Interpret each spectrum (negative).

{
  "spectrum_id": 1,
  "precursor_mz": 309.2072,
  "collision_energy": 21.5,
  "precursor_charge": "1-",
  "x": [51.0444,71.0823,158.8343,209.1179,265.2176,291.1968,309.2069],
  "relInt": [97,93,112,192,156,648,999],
  "ann": ["","","","C12H17O3-","C17H29O2-","C18H27O3-","C18H29O4- (precursor)"]
}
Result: The ion is C18H29O4-. Estimated probability 0.97. Retention 1423 s.

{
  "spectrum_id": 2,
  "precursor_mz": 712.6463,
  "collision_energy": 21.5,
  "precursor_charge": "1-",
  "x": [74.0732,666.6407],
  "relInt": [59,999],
  "ann": ["","C42H84NO4-"]
}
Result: The ion is C43H86NO6-. Likely class: Sphingolipids. Estimated probability 1.00. Retention 1434 s.

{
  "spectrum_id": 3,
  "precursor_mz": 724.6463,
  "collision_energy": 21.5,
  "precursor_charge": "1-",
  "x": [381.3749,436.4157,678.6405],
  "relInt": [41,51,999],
  "ann": ["","C28H54NO2-","C43H84NO4-"]
}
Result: The ion is C44H86NO6-. Likely class: Sphingolipids. Estimated probability 1.00. Retention 1430 s.

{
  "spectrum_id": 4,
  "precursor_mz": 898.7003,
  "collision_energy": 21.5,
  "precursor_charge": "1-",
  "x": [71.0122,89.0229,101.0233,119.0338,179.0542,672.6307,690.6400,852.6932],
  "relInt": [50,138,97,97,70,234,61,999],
  "ann": ["","","","","","C44H82NO3-","C44H84NO4-","C50H94NO9-"]
}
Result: The ion is C51H96NO11-. Likely class: Sphingolipids. Estimated probability 0.97. Retention 1417 s.

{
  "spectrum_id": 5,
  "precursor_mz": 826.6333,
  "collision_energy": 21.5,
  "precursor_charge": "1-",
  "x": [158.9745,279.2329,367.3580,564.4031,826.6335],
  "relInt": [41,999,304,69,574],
  "ann": ["","C18H31O2-","C24H47O2-","C29H59NO7P-","C47H89NO8P- (precursor)"]
}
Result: phosphatidylethanolamine; PE 18:2_24:0; C47H90NO8P; [M-H]-. Retention 1427 s.

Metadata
Species: Solanum lycopersicum
Mass spectrometer: Thermo Q Exactive Plus Orbitrap
Sample metadata: strain: Moneymaker; extract: isopropanol/chloroform/methanol lipid extraction; material: roots; treatment: control (no waterlogging); method: C30 reversed phase, negative mode; chromatography: Reversed phase; Thermo Accucore C30 (150 x 2.1mm,2.6um)
Project: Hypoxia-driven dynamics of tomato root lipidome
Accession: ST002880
